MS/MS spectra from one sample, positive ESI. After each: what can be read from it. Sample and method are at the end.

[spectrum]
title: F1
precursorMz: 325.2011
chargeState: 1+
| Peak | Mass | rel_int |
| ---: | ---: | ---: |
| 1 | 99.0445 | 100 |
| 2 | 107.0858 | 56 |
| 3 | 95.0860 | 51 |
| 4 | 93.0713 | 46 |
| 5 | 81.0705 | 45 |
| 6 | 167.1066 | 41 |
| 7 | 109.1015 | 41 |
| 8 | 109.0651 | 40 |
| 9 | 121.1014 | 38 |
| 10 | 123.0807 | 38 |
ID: Ion C18H29O5+, likely [M+H]+ of C18H28O5; structure open. Confidence 0.87. Retention time: 4.3 min.
Peak assignments: m/z 167.1066 C10H15O2+; m/z 109.1015 C8H13+; m/z 109.0651 C7H9O+; m/z 107.0858 C8H11+; m/z 99.0445 C5H7O2+; m/z 95.0860 C7H11+; m/z 81.0705 C6H9+
Possible structures for C18H28O5 [M+H]+ (probability): Hymeglusin, CC(=CC(=O)O)C=C(C)CC(C)CCCCC1OC(=O)C1CO: 0.09; CC12CC3OCCCC3OC1CC1OC3CCCOC3CC1O2: 0.05; none of these: 0.86

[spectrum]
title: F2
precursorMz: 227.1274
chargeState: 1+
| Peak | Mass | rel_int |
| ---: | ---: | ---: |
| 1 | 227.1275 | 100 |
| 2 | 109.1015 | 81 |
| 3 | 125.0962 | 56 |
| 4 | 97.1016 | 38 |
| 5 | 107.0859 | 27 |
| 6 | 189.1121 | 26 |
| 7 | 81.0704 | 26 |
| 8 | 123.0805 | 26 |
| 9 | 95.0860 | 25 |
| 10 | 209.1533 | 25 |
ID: Ion formula C12H19O4+; adduct and structure open. Confidence 0.99. Retention time: 4.3 min.
Peak assignments: m/z 227.1275 C12H19O4+ (precursor); m/z 189.1121 C9H17O4+ (C3H2 lost); m/z 109.1015 C8H13+; m/z 107.0859 C8H11+; m/z 97.1016 C7H13+; m/z 95.0860 C7H11+; m/z 81.0704 C6H9+

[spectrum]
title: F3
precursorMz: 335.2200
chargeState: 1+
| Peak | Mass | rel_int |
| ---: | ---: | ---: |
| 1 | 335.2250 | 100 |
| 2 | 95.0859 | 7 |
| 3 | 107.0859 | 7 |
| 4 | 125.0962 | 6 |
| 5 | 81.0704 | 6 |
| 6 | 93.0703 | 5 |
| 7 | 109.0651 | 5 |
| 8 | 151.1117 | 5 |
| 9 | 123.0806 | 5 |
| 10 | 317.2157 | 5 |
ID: Unknown. Retention time: 4.3 min.

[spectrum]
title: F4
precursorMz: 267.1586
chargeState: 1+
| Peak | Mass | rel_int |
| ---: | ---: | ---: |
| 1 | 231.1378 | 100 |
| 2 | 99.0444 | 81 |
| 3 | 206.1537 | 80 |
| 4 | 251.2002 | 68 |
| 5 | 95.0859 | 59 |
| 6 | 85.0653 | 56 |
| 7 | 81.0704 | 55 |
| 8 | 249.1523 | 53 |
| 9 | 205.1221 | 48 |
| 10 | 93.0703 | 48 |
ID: Ion formula C15H23O4+; adduct and structure open. Confidence 1.00. Retention time: 4.3 min.
Peak assignments: m/z 231.1378 C15H19O2+ (2 H2O lost); m/z 205.1221 C13H17O2+ (C2H6O2 lost); m/z 99.0444 C5H7O2+; m/z 95.0859 C7H11+; m/z 93.0703 C7H9+; m/z 85.0653 C5H9O+; m/z 81.0704 C6H9+

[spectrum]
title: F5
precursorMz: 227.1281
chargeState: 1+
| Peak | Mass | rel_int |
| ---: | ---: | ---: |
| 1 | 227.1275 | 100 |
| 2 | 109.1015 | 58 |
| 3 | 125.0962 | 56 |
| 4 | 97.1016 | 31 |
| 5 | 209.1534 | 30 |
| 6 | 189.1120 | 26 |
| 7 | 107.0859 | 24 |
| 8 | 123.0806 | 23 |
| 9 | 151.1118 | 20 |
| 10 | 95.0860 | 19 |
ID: Ion formula C12H19O4+; adduct and structure open. Confidence 0.99. Retention time: 4.4 min.
Peak assignments: m/z 227.1275 C12H19O4+ (precursor); m/z 189.1120 C9H17O4+ (C3H2 lost); m/z 151.1118 C10H15O+ (C2H4O3 lost); m/z 109.1015 C8H13+; m/z 107.0859 C8H11+; m/z 97.1016 C7H13+; m/z 95.0860 C7H11+

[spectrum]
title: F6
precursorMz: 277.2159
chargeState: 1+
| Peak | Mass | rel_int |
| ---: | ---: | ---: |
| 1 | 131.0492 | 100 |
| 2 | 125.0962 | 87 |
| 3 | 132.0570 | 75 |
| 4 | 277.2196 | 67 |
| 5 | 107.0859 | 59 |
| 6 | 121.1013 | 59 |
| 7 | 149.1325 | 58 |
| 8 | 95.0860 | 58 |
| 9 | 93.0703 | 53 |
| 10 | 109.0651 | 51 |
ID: Ion formula C18H29O2+; adduct and structure open. Confidence 1.00. Retention time: 4.4 min.
Peak assignments: m/z 277.2196 C18H29O2+ (precursor); m/z 149.1325 C11H17+; m/z 132.0570 C9H8O+•; m/z 131.0492 C9H7O+; m/z 109.0651 C7H9O+; m/z 107.0859 C8H11+; m/z 95.0860 C7H11+; m/z 93.0703 C7H9+

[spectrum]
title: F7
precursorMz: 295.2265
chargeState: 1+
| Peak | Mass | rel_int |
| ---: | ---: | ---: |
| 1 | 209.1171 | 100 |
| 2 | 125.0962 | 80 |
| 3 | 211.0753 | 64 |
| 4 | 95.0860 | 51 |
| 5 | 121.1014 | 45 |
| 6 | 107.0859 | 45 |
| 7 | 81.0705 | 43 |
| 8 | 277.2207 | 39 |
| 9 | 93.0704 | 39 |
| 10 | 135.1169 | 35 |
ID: Ion C18H31O3+, likely [M+H]+ of C18H30O3; structure open. Confidence 0.96. Retention time: 4.4 min.
Peak assignments: m/z 209.1171 C12H17O3+ (C6H14 lost); m/z 135.1169 C10H15+; m/z 107.0859 C8H11+; m/z 95.0860 C7H11+; m/z 93.0704 C7H9+; m/z 81.0705 C6H9+

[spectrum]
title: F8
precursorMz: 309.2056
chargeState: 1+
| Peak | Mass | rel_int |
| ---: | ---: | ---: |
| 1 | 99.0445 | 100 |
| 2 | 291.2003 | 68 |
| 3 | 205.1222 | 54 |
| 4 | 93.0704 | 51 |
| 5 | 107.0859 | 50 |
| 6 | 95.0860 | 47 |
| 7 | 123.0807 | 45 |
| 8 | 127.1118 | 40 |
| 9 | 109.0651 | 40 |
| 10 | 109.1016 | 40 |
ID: Ion formula C18H29O4+; adduct and structure open. Confidence 1.00. Retention time: 4.4 min.
Peak assignments: m/z 205.1222 C13H17O2+; m/z 127.1118 C8H15O+; m/z 109.1016 C8H13+; m/z 109.0651 C7H9O+; m/z 107.0859 C8H11+; m/z 99.0445 C5H7O2+; m/z 95.0860 C7H11+; m/z 93.0704 C7H9+

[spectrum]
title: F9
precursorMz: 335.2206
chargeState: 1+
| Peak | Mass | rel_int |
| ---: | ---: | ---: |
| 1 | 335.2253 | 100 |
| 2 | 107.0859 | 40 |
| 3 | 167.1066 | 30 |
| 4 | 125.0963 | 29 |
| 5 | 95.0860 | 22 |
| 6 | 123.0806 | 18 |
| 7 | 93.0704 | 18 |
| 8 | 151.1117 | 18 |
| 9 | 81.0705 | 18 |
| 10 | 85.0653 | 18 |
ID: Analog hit: FA 18:3;O2 | [M+H-H2O]+ | delta +42.0106 | +C2H2O. Ion formula C20H31O4+. The formula is firmer than the structure. Retention time: 4.4 min.
Peak assignments: m/z 335.2253 C20H31O4+ (precursor); m/z 167.1066 C10H15O2+; m/z 151.1117 C10H15O+; m/z 107.0859 C8H11+; m/z 95.0860 C7H11+; m/z 93.0704 C7H9+; m/z 85.0653 C5H9O+; m/z 81.0705 C6H9+

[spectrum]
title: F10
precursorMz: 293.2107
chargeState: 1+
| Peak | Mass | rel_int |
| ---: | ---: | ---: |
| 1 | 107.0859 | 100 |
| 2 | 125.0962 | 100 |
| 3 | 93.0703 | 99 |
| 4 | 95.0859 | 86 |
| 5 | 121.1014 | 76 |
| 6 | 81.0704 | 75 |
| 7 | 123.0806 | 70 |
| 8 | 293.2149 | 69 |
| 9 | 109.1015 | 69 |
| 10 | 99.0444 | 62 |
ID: Not annotated. Retention time: 4.5 min.

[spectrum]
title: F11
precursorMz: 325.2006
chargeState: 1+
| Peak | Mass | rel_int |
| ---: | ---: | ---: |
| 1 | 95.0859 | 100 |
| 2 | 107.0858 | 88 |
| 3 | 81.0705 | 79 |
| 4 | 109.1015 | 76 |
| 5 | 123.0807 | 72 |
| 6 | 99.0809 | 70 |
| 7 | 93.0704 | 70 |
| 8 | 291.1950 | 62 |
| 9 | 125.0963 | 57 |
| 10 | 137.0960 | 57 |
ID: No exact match. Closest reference: FA 18:3;O2 ([M+H-H2O]+ 293.2111), shifted by +31.9898 (+O2). That gives C18H29O5+. Reads as two more oxygens. Treat the relationship as a lead only. Retention time: 4.5 min.
Peak assignments: m/z 137.0960 C9H13O+; m/z 109.1015 C8H13+; m/z 107.0858 C8H11+; m/z 95.0859 C7H11+; m/z 93.0704 C7H9+; m/z 81.0705 C6H9+

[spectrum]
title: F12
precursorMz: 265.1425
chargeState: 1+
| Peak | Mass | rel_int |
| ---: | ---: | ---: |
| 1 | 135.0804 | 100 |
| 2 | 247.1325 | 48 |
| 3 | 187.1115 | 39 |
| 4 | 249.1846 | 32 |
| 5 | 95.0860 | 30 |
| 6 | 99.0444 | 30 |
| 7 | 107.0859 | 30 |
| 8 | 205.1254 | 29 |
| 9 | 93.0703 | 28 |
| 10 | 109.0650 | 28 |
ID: Ion formula C15H21O4+; adduct and structure open. Confidence 1.00. Retention time: 4.6 min.
Peak assignments: m/z 247.1325 C15H19O3+ (H2O lost); m/z 187.1115 C13H15O+ (C2H6O3 lost); m/z 109.0650 C7H9O+; m/z 107.0859 C8H11+; m/z 99.0444 C5H7O2+; m/z 95.0860 C7H11+; m/z 93.0703 C7H9+

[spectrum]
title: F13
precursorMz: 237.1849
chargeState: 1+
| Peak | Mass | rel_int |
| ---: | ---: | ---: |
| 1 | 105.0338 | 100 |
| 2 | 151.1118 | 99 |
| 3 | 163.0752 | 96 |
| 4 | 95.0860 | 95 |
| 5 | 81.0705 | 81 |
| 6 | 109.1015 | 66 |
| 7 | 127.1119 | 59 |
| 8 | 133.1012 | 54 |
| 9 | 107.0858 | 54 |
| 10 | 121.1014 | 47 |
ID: Ion C15H25O2+, likely [M+H]+ of C15H24O2; structure open. Confidence 0.97. Retention time: 4.6 min.
Peak assignments: m/z 151.1118 C10H15O+ (C5H10O lost); m/z 127.1119 C8H15O+; m/z 109.1015 C8H13+; m/z 107.0858 C8H11+; m/z 105.0338 C7H5O+; m/z 95.0860 C7H11+; m/z 81.0705 C6H9+

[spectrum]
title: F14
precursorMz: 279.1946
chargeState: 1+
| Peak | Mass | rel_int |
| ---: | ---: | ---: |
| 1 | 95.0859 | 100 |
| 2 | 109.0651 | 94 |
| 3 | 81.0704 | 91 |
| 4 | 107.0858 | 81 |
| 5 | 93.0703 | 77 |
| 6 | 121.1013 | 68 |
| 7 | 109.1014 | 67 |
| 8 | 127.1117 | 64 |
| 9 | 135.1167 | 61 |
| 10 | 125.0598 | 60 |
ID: Not annotated. Retention time: 4.6 min.

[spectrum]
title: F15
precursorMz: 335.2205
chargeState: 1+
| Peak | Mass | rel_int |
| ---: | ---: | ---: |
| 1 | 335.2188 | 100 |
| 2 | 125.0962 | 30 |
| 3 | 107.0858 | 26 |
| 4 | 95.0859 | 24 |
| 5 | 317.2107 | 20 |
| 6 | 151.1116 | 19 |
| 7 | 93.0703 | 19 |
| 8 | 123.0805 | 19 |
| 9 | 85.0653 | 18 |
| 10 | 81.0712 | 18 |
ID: Unassigned. Retention time: 4.6 min.

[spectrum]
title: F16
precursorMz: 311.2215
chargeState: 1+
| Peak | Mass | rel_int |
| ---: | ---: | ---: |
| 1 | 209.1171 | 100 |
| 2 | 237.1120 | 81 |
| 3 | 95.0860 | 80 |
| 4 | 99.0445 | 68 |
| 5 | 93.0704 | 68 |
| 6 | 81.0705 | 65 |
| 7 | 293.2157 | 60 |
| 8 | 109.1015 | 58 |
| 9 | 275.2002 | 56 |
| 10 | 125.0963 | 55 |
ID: Ion formula C18H31O4+; adduct and structure open. Confidence 0.99. Retention time: 4.7 min.
Peak assignments: m/z 275.2002 C18H27O2+ (2 H2O lost); m/z 209.1171 C12H17O3+; m/z 109.1015 C8H13+; m/z 99.0445 C5H7O2+; m/z 95.0860 C7H11+; m/z 93.0704 C7H9+; m/z 81.0705 C6H9+

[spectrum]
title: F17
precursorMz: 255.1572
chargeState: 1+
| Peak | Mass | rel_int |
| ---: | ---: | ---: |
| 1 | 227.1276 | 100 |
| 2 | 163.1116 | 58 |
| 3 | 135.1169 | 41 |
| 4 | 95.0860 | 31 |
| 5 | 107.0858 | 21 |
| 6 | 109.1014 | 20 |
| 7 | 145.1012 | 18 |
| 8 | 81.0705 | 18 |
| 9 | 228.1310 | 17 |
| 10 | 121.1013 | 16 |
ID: Ion C14H23O4+, likely [M+H]+ of C14H22O4; structure open. Confidence 0.99. Retention time: 4.7 min.
Peak assignments: m/z 227.1276 C12H19O4+ (C2H4 lost); m/z 163.1116 C11H15O+ (C3H8O3 lost); m/z 145.1012 C11H13+; m/z 135.1169 C10H15+; m/z 109.1014 C8H13+; m/z 107.0858 C8H11+; m/z 95.0860 C7H11+; m/z 81.0705 C6H9+

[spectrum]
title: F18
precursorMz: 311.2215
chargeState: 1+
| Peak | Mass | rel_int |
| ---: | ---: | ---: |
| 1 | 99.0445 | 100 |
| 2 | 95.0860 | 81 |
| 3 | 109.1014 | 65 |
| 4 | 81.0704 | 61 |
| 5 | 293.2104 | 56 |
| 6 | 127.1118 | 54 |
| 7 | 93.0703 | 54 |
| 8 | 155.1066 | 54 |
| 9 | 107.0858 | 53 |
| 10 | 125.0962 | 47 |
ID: Ion formula C18H31O4+; adduct and structure open. Confidence 1.00. Retention time: 4.7 min.
Peak assignments: m/z 293.2104 C18H29O3+ (H2O lost); m/z 155.1066 C9H15O2+; m/z 127.1118 C8H15O+; m/z 109.1014 C8H13+; m/z 107.0858 C8H11+; m/z 99.0445 C5H7O2+; m/z 95.0860 C7H11+; m/z 93.0703 C7H9+; m/z 81.0704 C6H9+
Possible structures for C18H30O4 [M+H]+ (probability): Sterebin A, CC(=O)C=CC1C(C)(O)C(O)C(O)C2C(C)(C)CCCC21C: 0.10; none of these: 0.90

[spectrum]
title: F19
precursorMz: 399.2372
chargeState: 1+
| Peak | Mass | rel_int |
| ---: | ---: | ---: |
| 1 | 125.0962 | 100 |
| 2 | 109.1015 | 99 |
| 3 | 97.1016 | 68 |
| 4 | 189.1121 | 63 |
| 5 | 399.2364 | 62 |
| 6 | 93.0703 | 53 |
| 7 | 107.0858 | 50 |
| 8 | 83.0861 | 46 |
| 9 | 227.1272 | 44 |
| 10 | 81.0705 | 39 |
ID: Ion formula C21H35O7+; adduct and structure open. Confidence 0.94. Retention time: 4.8 min.
Peak assignments: m/z 399.2364 C21H35O7+ (precursor); m/z 227.1272 C12H19O4+; m/z 189.1121 C9H17O4+; m/z 109.1015 C8H13+; m/z 107.0858 C8H11+; m/z 97.1016 C7H13+; m/z 93.0703 C7H9+; m/z 83.0861 C6H11+; m/z 81.0705 C6H9+

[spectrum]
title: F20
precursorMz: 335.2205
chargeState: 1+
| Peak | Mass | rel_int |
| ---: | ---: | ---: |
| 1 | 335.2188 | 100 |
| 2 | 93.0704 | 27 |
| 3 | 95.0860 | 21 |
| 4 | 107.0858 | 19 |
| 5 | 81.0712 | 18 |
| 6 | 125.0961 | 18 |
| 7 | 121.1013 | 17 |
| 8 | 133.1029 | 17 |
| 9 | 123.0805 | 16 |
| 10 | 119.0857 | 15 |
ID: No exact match. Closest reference: FA 18:3;O2 ([M+H-H2O]+ 293.2111), shifted by +42.0106 (+C2H2O). Ion formula C20H31O4+. The formula is firmer than the structure. Retention time: 4.8 min.
Peak assignments: m/z 335.2188 C20H31O4+ (precursor); m/z 119.0857 C9H11+; m/z 107.0858 C8H11+; m/z 95.0860 C7H11+; m/z 93.0704 C7H9+

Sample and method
Listed for the study as a whole: Homo sapiens, environmental samples
Instrument: Orbitrap (Q-Exactive)
Study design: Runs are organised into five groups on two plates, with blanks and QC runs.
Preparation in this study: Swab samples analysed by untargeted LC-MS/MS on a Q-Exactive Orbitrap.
Material: swab
Accession: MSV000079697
